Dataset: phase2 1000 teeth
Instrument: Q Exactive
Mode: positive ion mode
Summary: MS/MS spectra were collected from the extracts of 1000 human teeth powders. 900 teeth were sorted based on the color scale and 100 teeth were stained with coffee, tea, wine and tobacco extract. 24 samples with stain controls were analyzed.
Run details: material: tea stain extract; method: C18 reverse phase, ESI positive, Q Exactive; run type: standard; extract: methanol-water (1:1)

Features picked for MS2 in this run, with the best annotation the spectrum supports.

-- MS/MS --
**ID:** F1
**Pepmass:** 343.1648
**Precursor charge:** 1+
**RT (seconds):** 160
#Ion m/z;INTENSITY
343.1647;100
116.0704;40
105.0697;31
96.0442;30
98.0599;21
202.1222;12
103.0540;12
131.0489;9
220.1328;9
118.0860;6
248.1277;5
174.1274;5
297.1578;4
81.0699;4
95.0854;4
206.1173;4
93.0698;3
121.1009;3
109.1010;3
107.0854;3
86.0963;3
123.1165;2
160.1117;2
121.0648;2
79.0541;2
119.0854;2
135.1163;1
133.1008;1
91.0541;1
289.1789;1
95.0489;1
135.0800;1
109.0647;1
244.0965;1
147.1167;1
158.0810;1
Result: Composition C19H23N2O4+; not identified further. Confidence 0.96.
Assigned peaks: 79.0541: C6H7+ | 81.0699: C6H9+ | 86.0963: C5H12N+ | 93.0698: C7H9+ | 95.0854: C7H11+ | 96.0442: C5H6NO+ | 98.0599: C5H8NO+ | 103.0540: C8H7+ | 105.0697: C8H9+ | 107.0854: C8H11+ | 109.1010: C8H13+ | 116.0704: C5H10NO2+ | 118.0860: C5H12NO2+ | 119.0854: C9H11+ | 121.0648: C8H9O+ | 121.1009: C9H13+ | 123.1165: C9H15+ | 131.0489: C9H7O+ | 160.1117: C11H14N+ | 174.1274: C12H16N+ | 202.1222: C13H16NO+ | 206.1173: C12H16NO2+ | 220.1328: C13H18NO2+ | 248.1277: C14H18NO3+ (loss of C5H5NO) | 343.1647: precursor

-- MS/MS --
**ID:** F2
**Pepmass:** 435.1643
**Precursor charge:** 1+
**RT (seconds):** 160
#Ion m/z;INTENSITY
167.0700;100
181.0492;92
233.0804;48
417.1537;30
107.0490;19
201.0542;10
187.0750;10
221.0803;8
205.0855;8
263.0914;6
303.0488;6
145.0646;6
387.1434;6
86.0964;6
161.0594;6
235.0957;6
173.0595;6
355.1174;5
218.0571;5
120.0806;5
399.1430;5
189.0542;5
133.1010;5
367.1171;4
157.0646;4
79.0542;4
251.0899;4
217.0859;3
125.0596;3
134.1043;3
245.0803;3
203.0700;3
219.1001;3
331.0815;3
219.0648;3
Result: Likely formula C22H26O9 ([M+H]+, ion C22H27O9+). Likely class: Furanoid lignans. Confidence 0.98.
Assigned peaks: 107.0490: C7H7O+ | 133.1010: C10H13+ | 145.0646: C10H9O+ | 157.0646: C11H9O+ | 161.0594: C10H9O2+ | 167.0700: C9H11O3+ | 173.0595: C11H9O2+ | 181.0492: C9H9O4+ | 187.0750: C12H11O2+ | 189.0542: C11H9O3+ | 201.0542: C12H9O3+ | 205.0855: C12H13O3+ | 221.0803: C12H13O4+ | 233.0804: C13H13O4+ | 235.0957: C13H15O4+ | 263.0914: C14H15O5+ | 303.0488: C15H11O7+ | 355.1174: C20H19O6+ (loss of C2H8O3) | 367.1171: C21H19O6+ (loss of CH8O3) | 387.1434: C21H23O7+ (loss of CH4O2) | 399.1430: C22H23O7+ (loss of 2 H2O) | 417.1537: C22H25O8+ (loss of H2O)
Possible structures for C22H26O9 [M+H]+ (probability): Ciwujiatone, COc1cc(C(=O)C2COC(c3cc(OC)c(O)c(OC)c3)C2CO)cc(OC)c1O, p=45% | COc1cc(C2OCC3C2COC3(O)c2cc(OC)c(O)c(OC)c2)cc(OC)c1O (in silico), p=3% | not listed, p=52%

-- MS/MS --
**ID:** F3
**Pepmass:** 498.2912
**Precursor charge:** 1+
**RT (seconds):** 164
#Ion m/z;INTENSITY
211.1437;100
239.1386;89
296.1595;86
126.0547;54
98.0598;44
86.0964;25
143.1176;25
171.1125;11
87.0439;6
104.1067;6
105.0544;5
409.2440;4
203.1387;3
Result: Likely formula C23H39N5O7 ([M+H]+, ion C23H40N5O7+). Confidence 0.93.
Assigned peaks: 86.0964: C5H12N+ | 87.0439: C4H7O2+ | 98.0598: C5H8NO+ | 104.1067: C5H14NO+ | 105.0544: C4H9O3+ | 126.0547: C6H8NO2+ | 143.1176: C7H15N2O+ | 171.1125: C8H15N2O2+ | 211.1437: C11H19N2O2+ | 239.1386: C12H19N2O3+ | 296.1595: C14H22N3O4+ | 409.2440: C20H33N4O5+ (loss of C3H7NO2)
